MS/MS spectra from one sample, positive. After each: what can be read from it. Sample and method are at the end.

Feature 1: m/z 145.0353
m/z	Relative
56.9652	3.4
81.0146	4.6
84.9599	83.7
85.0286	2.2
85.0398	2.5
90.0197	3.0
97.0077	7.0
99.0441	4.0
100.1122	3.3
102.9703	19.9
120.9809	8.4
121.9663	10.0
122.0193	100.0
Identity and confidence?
No confident match or formula. It comes off at 1.9 min.

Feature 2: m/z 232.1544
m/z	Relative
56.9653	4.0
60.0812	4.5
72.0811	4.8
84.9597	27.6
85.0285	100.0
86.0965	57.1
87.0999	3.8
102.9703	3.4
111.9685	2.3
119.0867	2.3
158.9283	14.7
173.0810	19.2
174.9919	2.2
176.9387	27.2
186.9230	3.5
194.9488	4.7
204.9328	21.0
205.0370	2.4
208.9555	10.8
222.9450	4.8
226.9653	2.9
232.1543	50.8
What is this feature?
Main product ions: 86.0965 C5H12N+, 85.0285 C4H5O2+. acylcarnitine; CAR 4:0; C11H21NO4; [M+H]+. It comes off at 0.7 min.

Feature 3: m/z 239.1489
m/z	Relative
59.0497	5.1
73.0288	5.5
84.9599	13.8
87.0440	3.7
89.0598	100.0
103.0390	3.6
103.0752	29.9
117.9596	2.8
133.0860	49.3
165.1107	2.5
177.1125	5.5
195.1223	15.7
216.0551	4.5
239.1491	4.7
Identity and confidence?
Main product ions: 133.0860 C6H13O3+, 89.0598 C4H9O2+. Ion formula C10H23O6+; adduct and structure open. Class: Organooxygen compounds. It comes off at 1.2 min.

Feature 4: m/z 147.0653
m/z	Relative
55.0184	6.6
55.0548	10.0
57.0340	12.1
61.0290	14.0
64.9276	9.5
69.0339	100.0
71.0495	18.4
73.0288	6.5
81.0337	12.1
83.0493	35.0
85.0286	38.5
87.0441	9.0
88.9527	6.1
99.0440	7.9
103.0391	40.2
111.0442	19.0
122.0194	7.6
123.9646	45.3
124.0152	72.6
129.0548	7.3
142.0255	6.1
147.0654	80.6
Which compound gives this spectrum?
Main product ions: 103.0391 C4H7O3+, 85.0286 C4H5O2+, 83.0493 C5H7O+, 69.0339 C4H5O+. Ion formula C6H11O4+; adduct and structure open. It comes off at 2.7 min.
Ranked candidates: Isosorbide, OC1COC2C(O)COC12 as [M+H]+ 21%; 1,5-anhydro-glucitol, OCC1OCC(O)C(O)C1O as [M+H-H2O]+ 8%; Arabino-2-deoxyhexose, OCC1OC(O)CC(O)C1O as [M+H-H2O]+ 7%; 2-[(1R)-1,2-dihydroxyethyl]oxolane-3,4-diol, OCC(O)C1OCC(O)C1O as [M+H-H2O]+ 5%; 5-[(1R)-1,2-dihydroxyethyl]oxolane-2,4-diol, OCC(O)C1OC(O)CC1O as [M+H-H2O]+ 3%; none of these 56%

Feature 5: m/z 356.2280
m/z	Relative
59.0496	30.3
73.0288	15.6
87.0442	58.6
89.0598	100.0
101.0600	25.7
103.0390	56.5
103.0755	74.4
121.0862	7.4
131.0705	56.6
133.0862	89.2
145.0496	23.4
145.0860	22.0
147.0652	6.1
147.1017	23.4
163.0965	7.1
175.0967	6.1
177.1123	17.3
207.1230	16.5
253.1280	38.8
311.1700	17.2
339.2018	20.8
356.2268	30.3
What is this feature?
Assigned ions: 133.0862 C6H13O3+, 131.0705 C6H11O3+, 103.0755 C5H11O2+, 103.0390 C4H7O3+, 89.0598 C4H9O2+, 87.0442 C4H7O2+. Likely formula C15H30O8 ([M+NH4]+, ion C15H34NO8+). It comes off at 1.8 min.
Ranked candidates for C15H30O8 [M+NH4]+: COCCOCCOCCOCCOCCOCCC(=O)OC 40%; COCCOCCOCCOCCOCCOCCOCC=O 4%; none of these 56%

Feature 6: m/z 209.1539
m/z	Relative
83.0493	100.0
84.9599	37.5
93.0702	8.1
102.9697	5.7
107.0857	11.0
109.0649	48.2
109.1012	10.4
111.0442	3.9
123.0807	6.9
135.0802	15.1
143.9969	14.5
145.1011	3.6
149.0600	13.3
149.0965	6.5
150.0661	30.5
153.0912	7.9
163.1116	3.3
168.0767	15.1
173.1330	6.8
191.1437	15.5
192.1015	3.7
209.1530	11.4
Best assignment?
Fragment formulas: 191.1437 C13H19O+, 135.0802 C9H11O+, 109.0649 C7H9O+, 83.0493 C5H7O+. Ion formula C13H21O2+; adduct and structure open. It comes off at 2.7 min.

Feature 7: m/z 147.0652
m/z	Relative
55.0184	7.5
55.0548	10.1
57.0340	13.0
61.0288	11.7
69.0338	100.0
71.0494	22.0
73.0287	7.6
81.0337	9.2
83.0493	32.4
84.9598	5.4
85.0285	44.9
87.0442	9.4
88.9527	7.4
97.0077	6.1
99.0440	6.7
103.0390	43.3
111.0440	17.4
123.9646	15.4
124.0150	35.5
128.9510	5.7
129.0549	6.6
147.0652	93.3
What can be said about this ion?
Ion formula C6H11O4+; adduct and structure open. It comes off at 0.1 min.

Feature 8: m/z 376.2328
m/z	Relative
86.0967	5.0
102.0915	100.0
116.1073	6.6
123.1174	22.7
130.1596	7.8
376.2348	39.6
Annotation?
Assigned ions: 123.1174 C9H15+, 102.0915 C5H12NO+. Tentative composition C18H34NO7+. It comes off at 1.4 min.

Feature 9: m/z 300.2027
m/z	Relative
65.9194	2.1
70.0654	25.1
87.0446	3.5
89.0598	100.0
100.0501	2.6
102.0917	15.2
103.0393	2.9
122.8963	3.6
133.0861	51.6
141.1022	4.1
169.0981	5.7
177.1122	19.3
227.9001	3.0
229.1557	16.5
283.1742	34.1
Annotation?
Fragments: 133.0861 C6H13O3+, 89.0598 C4H9O2+. Ion formula C12H30NO7+; adduct and structure open. Class: Organooxygen compounds. It comes off at 1.3 min.

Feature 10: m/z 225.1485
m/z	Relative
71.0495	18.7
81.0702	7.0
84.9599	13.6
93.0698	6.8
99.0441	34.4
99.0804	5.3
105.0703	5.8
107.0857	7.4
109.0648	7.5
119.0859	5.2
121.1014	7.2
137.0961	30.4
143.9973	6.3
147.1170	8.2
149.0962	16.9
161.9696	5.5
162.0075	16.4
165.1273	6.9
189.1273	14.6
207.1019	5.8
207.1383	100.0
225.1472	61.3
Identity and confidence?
Unknown. It comes off at 2.4 min.

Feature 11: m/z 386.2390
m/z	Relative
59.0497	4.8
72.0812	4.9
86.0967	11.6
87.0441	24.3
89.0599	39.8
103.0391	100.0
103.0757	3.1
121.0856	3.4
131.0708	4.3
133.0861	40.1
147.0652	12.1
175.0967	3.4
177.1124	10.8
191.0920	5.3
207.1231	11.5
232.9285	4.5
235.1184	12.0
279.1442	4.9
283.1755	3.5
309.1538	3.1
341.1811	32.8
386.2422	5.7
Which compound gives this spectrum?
Fragments: 133.0861 C6H13O3+, 103.0391 C4H7O3+, 89.0599 C4H9O2+. Likely formula C16H32O9 ([M+NH4]+, ion C16H36NO9+). It comes off at 1.7 min.
Ranked candidates for C16H32O9 [M+NH4]+: CCOC(=O)COCCOCCOCCOCCOCCOCCO 14%; none of these 86%

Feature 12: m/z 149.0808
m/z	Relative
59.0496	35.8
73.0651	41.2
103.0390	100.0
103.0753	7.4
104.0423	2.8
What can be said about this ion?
Fragments: 103.0753 C5H11O2+, 103.0390 C4H7O3+, 73.0651 C4H9O+, 59.0496 C3H7O+. Likely formula C6H12O4 ([M+H]+, ion C6H13O4+). It comes off at 0.9 min.
Ranked candidates for C6H12O4 [M+H]+: Kethoxal, CCOC(C)C(=O)C(O)O 11%; none of these 89%

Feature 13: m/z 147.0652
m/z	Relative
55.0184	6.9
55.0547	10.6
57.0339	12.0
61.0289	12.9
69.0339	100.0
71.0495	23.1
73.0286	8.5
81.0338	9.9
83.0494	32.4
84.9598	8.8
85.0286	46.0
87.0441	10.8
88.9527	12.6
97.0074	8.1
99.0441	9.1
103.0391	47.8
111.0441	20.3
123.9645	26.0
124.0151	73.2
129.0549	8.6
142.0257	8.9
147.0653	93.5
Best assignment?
Fragments: 103.0391 C4H7O3+, 69.0339 C4H5O+. Ion formula C6H11O4+; adduct and structure open. It comes off at 2.2 min.
Ranked candidates: Isosorbide, OC1COC2C(O)COC12 as [M+H]+ 21%; 1,5-anhydro-glucitol, OCC1OCC(O)C(O)C1O as [M+H-H2O]+ 8%; Arabino-2-deoxyhexose, OCC1OC(O)CC(O)C1O as [M+H-H2O]+ 7%; 2-[(1R)-1,2-dihydroxyethyl]oxolane-3,4-diol, OCC(O)C1OCC(O)C1O as [M+H-H2O]+ 5%; 5-[(1R)-1,2-dihydroxyethyl]oxolane-2,4-diol, OCC(O)C1OC(O)CC1O as [M+H-H2O]+ 3%; none of these 56%

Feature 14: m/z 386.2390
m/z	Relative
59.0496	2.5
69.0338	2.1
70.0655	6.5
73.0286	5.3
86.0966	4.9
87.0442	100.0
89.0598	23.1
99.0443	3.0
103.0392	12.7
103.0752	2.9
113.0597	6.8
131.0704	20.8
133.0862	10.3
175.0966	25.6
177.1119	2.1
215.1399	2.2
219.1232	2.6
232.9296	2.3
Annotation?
Likely formula C16H32O9 ([M+NH4]+, ion C16H36NO9+). It comes off at 1.9 min.

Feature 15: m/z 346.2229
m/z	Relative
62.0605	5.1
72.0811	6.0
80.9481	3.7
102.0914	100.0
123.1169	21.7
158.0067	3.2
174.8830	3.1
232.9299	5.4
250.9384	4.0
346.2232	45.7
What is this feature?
Likely formula C17H31NO6 ([M+H]+, ion C17H32NO6+). It comes off at 1.0 min.
Ranked candidates for C17H31NO6 [M+H]+: CC1(C)CC(OC(=O)CCC(=O)OCCO)CC(C)(C)N1CCO (in silico) 16%; CC1(C)CC(OCCOC(=O)CCC(=O)O)CC(C)(C)N1CCO (in silico) 5%; none of these 79%

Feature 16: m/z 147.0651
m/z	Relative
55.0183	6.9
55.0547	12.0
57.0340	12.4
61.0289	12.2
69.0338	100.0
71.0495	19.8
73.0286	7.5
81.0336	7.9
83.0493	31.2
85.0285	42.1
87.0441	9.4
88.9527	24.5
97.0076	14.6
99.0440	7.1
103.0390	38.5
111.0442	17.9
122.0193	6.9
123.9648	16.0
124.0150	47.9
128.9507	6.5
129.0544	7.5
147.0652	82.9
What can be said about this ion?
Fragments: 85.0285 C4H5O2+, 69.0338 C4H5O+. Ion formula C6H11O4+; adduct and structure open. Possibly formed in the source. It comes off at 1.2 min.

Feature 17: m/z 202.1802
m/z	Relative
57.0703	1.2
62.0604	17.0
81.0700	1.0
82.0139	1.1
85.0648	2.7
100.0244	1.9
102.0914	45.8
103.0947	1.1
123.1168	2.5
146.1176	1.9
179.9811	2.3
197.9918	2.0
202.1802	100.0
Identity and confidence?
Peaks explained: 102.0914 C5H12NO+, 85.0648 C5H9O+, 62.0604 C2H8NO+. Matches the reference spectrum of 4-Hydroxy-1-(2-hydroxyethyl)-2,2,6,6-tetramethylpiperidine. Formula C11H23NO2, ion [M+H]+, structure C1C(O)CC(C)(C)N(CCO)C1(C)C. It comes off at 0.3 min.

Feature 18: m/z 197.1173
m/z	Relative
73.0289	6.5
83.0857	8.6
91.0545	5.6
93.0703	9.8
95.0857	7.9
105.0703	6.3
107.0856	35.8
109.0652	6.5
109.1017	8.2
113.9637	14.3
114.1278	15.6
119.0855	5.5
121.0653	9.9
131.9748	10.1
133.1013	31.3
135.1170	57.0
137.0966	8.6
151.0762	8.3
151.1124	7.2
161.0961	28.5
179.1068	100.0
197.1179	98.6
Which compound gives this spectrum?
Main product ions: 179.1068 C11H15O2+, 161.0961 C11H13O+, 135.1170 C10H15+, 133.1013 C10H13+, 121.0653 C8H9O+, 107.0856 C8H11+. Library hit: Loliolide; C11H16O3; [M+H]+; CC1(C)CC(O)CC2(C)OC(=O)C=C12. Regioisomers cannot be ruled out by MS2. (Benzofurans). It comes off at 2.2 min.

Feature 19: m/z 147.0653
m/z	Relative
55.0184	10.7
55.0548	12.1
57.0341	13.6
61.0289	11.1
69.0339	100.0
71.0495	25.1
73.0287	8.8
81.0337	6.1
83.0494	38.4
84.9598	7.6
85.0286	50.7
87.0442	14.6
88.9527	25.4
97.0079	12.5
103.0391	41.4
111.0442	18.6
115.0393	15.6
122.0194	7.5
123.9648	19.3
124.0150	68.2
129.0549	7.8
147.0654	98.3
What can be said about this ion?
Main product ions: 103.0391 C4H7O3+, 85.0286 C4H5O2+, 69.0339 C4H5O+. Ion formula C6H11O4+; adduct and structure open. It comes off at 1.6 min.

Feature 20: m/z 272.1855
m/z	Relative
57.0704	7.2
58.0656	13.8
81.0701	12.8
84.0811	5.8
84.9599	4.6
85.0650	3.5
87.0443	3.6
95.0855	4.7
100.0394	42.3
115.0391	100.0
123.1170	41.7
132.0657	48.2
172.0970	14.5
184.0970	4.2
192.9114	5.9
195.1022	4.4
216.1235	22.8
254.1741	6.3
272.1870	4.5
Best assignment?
Assigned ions: 132.0657 C5H10NO3+, 123.1170 C9H15+, 115.0391 C5H7O3+, 100.0394 C4H6NO2+. Likely formula C14H25NO4 ([M+H]+, ion C14H26NO4+). It comes off at 2.7 min.
Ranked candidates for C14H25NO4 [M+H]+: COC(=O)CCC(=O)N1C(C)(C)CC(O)CC1(C)C (in silico) 18%; COC(=O)CCC(=O)OC1CC(C)(C)NC(C)(C)C1 3%; none of these 79%

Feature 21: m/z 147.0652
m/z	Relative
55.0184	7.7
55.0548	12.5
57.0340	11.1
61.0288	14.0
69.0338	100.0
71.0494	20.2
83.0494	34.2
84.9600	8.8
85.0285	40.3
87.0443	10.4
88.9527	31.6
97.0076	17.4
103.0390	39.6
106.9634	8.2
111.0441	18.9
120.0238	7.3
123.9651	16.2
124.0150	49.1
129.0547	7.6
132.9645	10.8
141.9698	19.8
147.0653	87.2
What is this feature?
Peaks explained: 85.0285 C4H5O2+, 69.0338 C4H5O+. Ion formula C6H11O4+; adduct and structure open. Possibly formed in the source. It comes off at 0.6 min.

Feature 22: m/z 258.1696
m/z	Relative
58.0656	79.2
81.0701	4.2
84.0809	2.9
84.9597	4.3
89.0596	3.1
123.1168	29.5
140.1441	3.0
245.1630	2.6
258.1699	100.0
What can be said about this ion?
Peaks explained: 123.1168 C9H15+, 81.0701 C6H9+, 58.0656 C3H8N+. Likely formula C13H23NO4 ([M+H]+, ion C13H24NO4+). It comes off at 0.8 min.
Ranked candidates for C13H23NO4 [M+H]+: 4-oxo-4-(2,2,6,6-tetramethylpiperidin-4-yl)oxybutanoic acid, CC1(C)CC(OC(=O)CCC(=O)O)CC(C)(C)N1 39%; COC(=O)CC(=O)OC1CC(C)(C)NC(C)(C)C1 7%; none of these 54%

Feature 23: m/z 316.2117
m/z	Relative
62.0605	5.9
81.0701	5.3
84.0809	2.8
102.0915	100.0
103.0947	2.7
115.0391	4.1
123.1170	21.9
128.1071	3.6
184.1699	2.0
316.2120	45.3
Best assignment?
Fragment formulas: 123.1170 C9H15+, 102.0915 C5H12NO+, 62.0605 C2H8NO+. Likely formula C16H29NO5 ([M+H]+, ion C16H30NO5+). Class: Fatty Acyls. It comes off at 1.7 min.
Ranked candidates for C16H29NO5 [M+H]+: COC(=O)CCC(=O)OCCN1C(C)(C)CC(O)CC1(C)C 11%; CC1(C)CC(OC(=O)CCCC(=O)O)CC(C)(C)N1CCO (in silico) 3%; COC(=O)CCC(=O)OC1CC(C)(C)N(CCO)C(C)(C)C1 (in silico) 3%; none of these 83%

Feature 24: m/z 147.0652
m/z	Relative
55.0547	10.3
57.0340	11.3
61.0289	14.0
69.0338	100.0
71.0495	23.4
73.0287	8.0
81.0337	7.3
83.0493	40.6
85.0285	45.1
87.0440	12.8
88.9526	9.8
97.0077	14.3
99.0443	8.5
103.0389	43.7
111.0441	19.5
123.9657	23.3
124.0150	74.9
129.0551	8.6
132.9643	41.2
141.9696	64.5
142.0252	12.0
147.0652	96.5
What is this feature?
Fragment formulas: 111.0441 C6H7O2+, 103.0389 C4H7O3+, 85.0285 C4H5O2+, 83.0493 C5H7O+, 71.0495 C4H7O+, 69.0338 C4H5O+. Ion formula C6H11O4+; adduct and structure open. It comes off at 0.2 min.

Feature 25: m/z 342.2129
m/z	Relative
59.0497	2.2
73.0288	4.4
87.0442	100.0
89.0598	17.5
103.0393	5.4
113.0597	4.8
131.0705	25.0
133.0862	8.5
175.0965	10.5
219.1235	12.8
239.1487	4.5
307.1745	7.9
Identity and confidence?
Main product ions: 307.1745 C14H27O7+, 175.0965 C8H15O4+, 133.0862 C6H13O3+, 131.0705 C6H11O3+, 89.0598 C4H9O2+, 87.0442 C4H7O2+. Likely formula C14H28O8 ([M+NH4]+, ion C14H32NO8+). It comes off at 1.7 min.
Ranked candidates for C14H28O8 [M+NH4]+: formylmethyl hexaethylene glycol, O=CCOCCOCCOCCOCCOCCOCCO 20%; O=C(O)CCCOCCOCCOCCOCCOCCO (in silico) 4%; 1,4,7,10,13,16-hexaoxacycloicosane-18,19-diol, OC1COCCOCCOCCOCCOCCOCC1O 4%; none of these 72%

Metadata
Source given for the study: environmental samples
Instrument: Q Exactive
Study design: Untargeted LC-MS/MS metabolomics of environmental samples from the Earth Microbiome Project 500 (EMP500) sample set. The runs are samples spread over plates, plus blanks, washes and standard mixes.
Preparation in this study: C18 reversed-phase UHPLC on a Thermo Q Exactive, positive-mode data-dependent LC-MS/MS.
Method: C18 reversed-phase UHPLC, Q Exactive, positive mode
Study: EMP 500 Metabolomics
Accession: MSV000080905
